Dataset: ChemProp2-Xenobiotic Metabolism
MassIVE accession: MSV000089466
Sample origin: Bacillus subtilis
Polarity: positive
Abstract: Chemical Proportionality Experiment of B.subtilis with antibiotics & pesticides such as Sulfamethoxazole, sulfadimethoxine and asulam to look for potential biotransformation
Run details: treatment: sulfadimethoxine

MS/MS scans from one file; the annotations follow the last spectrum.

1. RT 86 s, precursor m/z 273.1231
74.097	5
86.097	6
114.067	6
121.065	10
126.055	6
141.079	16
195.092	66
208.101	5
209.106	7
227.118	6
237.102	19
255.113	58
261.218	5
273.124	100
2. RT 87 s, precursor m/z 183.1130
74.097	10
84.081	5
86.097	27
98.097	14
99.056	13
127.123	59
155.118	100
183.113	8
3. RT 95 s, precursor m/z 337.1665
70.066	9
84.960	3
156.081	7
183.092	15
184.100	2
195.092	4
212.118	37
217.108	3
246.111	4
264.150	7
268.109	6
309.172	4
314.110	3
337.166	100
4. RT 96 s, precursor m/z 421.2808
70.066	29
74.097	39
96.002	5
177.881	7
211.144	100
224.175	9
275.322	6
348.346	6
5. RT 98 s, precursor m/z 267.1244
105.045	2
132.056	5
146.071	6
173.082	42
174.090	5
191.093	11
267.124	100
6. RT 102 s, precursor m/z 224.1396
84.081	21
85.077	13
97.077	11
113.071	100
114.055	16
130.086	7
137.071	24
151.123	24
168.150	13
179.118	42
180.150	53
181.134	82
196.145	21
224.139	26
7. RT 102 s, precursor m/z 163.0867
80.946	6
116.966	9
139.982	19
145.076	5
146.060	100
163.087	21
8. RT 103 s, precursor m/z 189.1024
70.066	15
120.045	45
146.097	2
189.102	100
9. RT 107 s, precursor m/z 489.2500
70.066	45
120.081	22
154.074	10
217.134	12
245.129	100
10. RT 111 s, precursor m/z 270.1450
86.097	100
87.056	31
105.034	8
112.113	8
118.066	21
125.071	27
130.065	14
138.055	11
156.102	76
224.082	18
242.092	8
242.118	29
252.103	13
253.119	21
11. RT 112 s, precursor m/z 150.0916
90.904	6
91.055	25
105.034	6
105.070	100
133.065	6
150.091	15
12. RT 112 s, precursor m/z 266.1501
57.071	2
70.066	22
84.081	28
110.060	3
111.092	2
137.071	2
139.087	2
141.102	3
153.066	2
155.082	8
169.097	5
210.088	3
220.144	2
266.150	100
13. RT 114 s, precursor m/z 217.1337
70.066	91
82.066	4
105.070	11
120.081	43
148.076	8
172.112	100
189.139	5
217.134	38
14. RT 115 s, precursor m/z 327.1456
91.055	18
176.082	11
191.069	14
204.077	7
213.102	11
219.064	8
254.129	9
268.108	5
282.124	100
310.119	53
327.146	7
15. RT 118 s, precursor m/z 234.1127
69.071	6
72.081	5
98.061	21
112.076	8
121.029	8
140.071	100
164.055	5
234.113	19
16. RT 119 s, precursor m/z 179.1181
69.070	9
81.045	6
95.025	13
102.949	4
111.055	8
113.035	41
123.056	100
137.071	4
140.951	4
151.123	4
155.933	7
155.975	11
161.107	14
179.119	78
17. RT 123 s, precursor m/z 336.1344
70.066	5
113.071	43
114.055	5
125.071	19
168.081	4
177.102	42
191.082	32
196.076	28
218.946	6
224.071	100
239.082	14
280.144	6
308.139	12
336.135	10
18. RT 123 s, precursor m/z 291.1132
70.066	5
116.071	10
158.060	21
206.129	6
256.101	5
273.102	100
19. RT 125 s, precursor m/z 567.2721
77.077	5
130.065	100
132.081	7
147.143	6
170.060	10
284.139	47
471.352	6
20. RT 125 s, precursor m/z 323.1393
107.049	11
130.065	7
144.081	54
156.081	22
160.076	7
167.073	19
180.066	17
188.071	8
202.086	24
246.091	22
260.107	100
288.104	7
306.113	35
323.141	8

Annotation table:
1 (273.1231): Tentative composition C15H17N2O3+.
Possible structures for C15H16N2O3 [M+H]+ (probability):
  4-(9H-Pyrido[3,4-b]indol-1-yl)-1,2,4-butanetriol, OCC(O)CC(O)c1nccc2c1[nH]c1ccccc12 (0.41)
  something else (0.59)
Annotated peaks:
  m/z 273.124 precursor
  m/z 255.113 C15H15N2O2+
  m/z 237.102 C15H13N2O+
  m/z 227.118 C14H15N2O+
  m/z 195.092 C13H11N2+
  m/z 126.055 C6H8NO2+
  m/z 121.065 C8H9O+
  m/z 86.097 C5H12N+
2 (183.1130): The ion is C9H15N2O2+. (p = 0.97).
Possible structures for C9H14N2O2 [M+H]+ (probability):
  Cyclo(dehydroala-Leu), C=C1NC(=O)C(CC(C)C)NC1=O (0.22)
  Cyclo-(dehydroAla-Ile), C=C1NC(=O)C(C(C)CC)NC1=O (0.04)
  something else (0.74)
Annotated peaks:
  m/z 183.113 precursor
  m/z 155.118 C8H15N2O+
  m/z 127.123 C7H15N2+
  m/z 99.056 C4H7N2O+
  m/z 98.097 C6H12N+
  m/z 86.097 C5H12N+
  m/z 84.081 C5H10N+
  m/z 74.097 C4H12N+
3 (337.1665): C19H21N4O2+; most likely C19H20N4O2 as [M+H]+. No structure assigned. (p = 0.92).
Possible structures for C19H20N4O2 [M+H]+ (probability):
  O=C1C2Cc3[nH]cnc3C(Cc3ccccc3)N2C(=O)C2CCCN12 (in silico) (0.11)
  O=C1NC(Cc2ncn3c2CCc2ccccc2-3)C(=O)N2CCCC12 (in silico) (0.04)
  something else (0.85)
Annotated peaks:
  m/z 337.166 precursor
  m/z 309.172 C18H21N4O+
  m/z 268.109 C15H14N3O2+
  m/z 264.150 C17H18N3+
  m/z 246.111 C12H14N4O2+•
  m/z 217.108 C11H13N4O+
  m/z 212.118 C13H14N3+
  m/z 195.092 C13H11N2+
  m/z 183.092 C12H11N2+
  m/z 156.081 C11H10N+
  m/z 70.066 C4H8N+
4 (421.2808): The ion is C22H37N4O4+.
Annotated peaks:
  m/z 211.144 C11H19N2O2+
  m/z 74.097 C4H12N+
  m/z 70.066 C4H8N+
5 (267.1244): C15H15N4O+; most likely C15H14N4O as [M+H]+. No structure assigned. (p = 0.89).
Annotated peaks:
  m/z 267.124 precursor
  m/z 191.093 C9H11N4O+
  m/z 174.090 C9H10N4+•
  m/z 173.082 C9H9N4+
  m/z 146.071 C8H8N3+
  m/z 132.056 C7H6N3+
  m/z 105.045 C6H5N2+
6 (224.1396): The ion is C11H18N3O2+.
Annotated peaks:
  m/z 224.139 precursor
  m/z 196.145 C10H18N3O+
  m/z 181.134 C10H17N2O+
  m/z 180.150 C10H18N3+
  m/z 179.118 C10H15N2O+
  m/z 168.150 C9H18N3+
  m/z 151.123 C9H15N2+
  m/z 137.071 C7H9N2O+
  m/z 130.086 C6H12NO2+
  m/z 114.055 C5H8NO2+
  m/z 113.071 C5H9N2O+
  m/z 97.077 C5H9N2+
  m/z 85.077 C4H9N2+
  m/z 84.081 C5H10N+
7 (163.0867): The ion is C9H11N2O+.
Annotated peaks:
  m/z 163.087 precursor
  m/z 146.060 C9H8NO+
  m/z 145.076 C9H9N2+
8 (189.1024): C11H13N2O+; most likely C11H12N2O as [M+H]+. No structure assigned. (p = 0.93).
Possible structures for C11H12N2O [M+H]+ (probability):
  1,2,3,9-tetrahydropyrrolo[2,1-b]quinazolin-9-ol, OC1c2ccccc2N=C2CCCN21 (0.49)
  2-propan-2-yl-3H-quinazolin-4-one, CC(C)c1nc2ccccc2c(=O)[nH]1 (0.06)
  something else (0.45)
Annotated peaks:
  m/z 189.102 precursor
  m/z 146.097 C10H12N+
  m/z 120.045 C7H6NO+
  m/z 70.066 C4H8N+
9 (489.2500): The ion is C28H33N4O4+. (p = 1.00).
Annotated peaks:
  m/z 245.129 C14H17N2O2+
  m/z 217.134 C13H17N2O+
  m/z 120.081 C8H10N+
  m/z 70.066 C4H8N+
10 (270.1450): Tentative composition C12H20N3O4+.
Annotated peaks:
  m/z 253.119 C12H17N2O4+
  m/z 156.102 C8H14NO2+
  m/z 138.055 C7H8NO2+
  m/z 130.065 C9H8N+
  m/z 125.071 C6H9N2O+
  m/z 118.066 C8H8N+
  m/z 112.113 C7H14N+
  m/z 105.034 C7H5O+
  m/z 87.056 C3H7N2O+
  m/z 86.097 C5H12N+
11 (150.0916): The ion is C9H12NO+. (p = 1.00).
Annotated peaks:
  m/z 150.091 precursor
  m/z 133.065 C9H9O+
  m/z 105.070 C8H9+
  m/z 105.034 C7H5O+
  m/z 91.055 C7H7+
12 (266.1501): The ion is C13H20N3O3+. (p = 0.98).
Annotated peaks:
  m/z 266.150 precursor
  m/z 220.144 C12H18N3O+
  m/z 210.088 C9H12N3O3+
  m/z 169.097 C8H13N2O2+
  m/z 155.082 C7H11N2O2+
  m/z 153.066 C7H9N2O2+
  m/z 141.102 C7H13N2O+
  m/z 139.087 C7H11N2O+
  m/z 137.071 C7H9N2O+
  m/z 111.092 C6H11N2+
  m/z 110.060 C6H8NO+
  m/z 84.081 C5H10N+
  m/z 70.066 C4H8N+
  m/z 57.071 C4H9+
13 (217.1337): The ion is C13H17N2O+. Possibly formed in the source.
Annotated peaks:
  m/z 217.134 precursor
  m/z 189.139 C12H17N2+
  m/z 172.112 C12H14N+
  m/z 148.076 C9H10NO+
  m/z 120.081 C8H10N+
  m/z 105.070 C8H9+
  m/z 82.066 C5H8N+
  m/z 70.066 C4H8N+
14 (327.1456): C17H19N4O3+; most likely C17H18N4O3 as [M+H]+. No structure assigned. (p = 0.98).
Annotated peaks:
  m/z 327.146 precursor
  m/z 310.119 C17H16N3O3+
  m/z 282.124 C16H16N3O2+
  m/z 268.108 C15H14N3O2+
  m/z 254.129 C15H16N3O+
  m/z 213.102 C13H13N2O+
  m/z 204.077 C10H10N3O2+
  m/z 191.069 C9H9N3O2+•
  m/z 176.082 C9H10N3O+
  m/z 91.055 C7H7+
15 (234.1127): C13H16NO3+; most likely C13H15NO3 as [M+H]+. No structure assigned.
Annotated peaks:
  m/z 234.113 precursor
  m/z 140.071 C7H10NO2+
  m/z 121.029 C7H5O2+
  m/z 112.076 C6H10NO+
  m/z 98.061 C5H8NO+
  m/z 72.081 C4H10N+
  m/z 69.071 C5H9+
16 (179.1181): The ion is C10H15N2O+. (p = 0.93).
Annotated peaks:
  m/z 179.119 precursor
  m/z 161.107 C10H13N2+
  m/z 151.123 C9H15N2+
  m/z 137.071 C7H9N2O+
  m/z 123.056 C6H7N2O+
  m/z 111.055 C5H7N2O+
  m/z 95.025 C4H3N2O+
  m/z 81.045 C4H5N2+
  m/z 69.070 C5H9+
17 (336.1344): The ion is C19H18N3O3+. (p = 0.93).
Annotated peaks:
  m/z 336.135 precursor
  m/z 280.144 C17H18N3O+
  m/z 239.082 C14H11N2O2+
  m/z 224.071 C14H10NO2+
  m/z 196.076 C13H10NO+
  m/z 191.082 C10H11N2O2+
  m/z 177.102 C10H13N2O+
  m/z 168.081 C12H10N+
  m/z 125.071 C6H9N2O+
  m/z 114.055 C5H8NO2+
  m/z 113.071 C5H9N2O+
  m/z 70.066 C4H8N+
18 (291.1132): C18H15N2O2+; most likely C18H14N2O2 as [M+H]+. No structure assigned.
Annotated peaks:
  m/z 273.102 C18H13N2O+
  m/z 158.060 C10H8NO+
  m/z 70.066 C4H8N+
19 (567.2721): The ion is C32H35N6O4+. Class: Carboxylic acids and derivatives. (p = 1.00).
Possible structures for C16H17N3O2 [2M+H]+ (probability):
  cyclo(L-Trp-L-Pro), O=C1NC(Cc2c[nH]c3ccccc23)C(=O)N2CCCC12 (0.30)
  something else (0.70)
Annotated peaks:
  m/z 284.139 C14H16N6O+•
  m/z 170.060 C11H8NO+
  m/z 132.081 C9H10N+
  m/z 130.065 C9H8N+
20 (323.1393): C19H19N2O3+; most likely C19H18N2O3 as [M+H]+. No structure assigned.
Annotated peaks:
  m/z 323.141 precursor
  m/z 306.113 C19H16NO3+
  m/z 260.107 C18H14NO+
  m/z 246.091 C17H12NO+
  m/z 202.086 C12H12NO2+
  m/z 188.071 C11H10NO2+
  m/z 180.066 C9H10NO3+
  m/z 167.073 C12H9N+•
  m/z 160.076 C10H10NO+
  m/z 156.081 C11H10N+
  m/z 144.081 C10H10N+
  m/z 130.065 C9H8N+
  m/z 107.049 C7H7O+
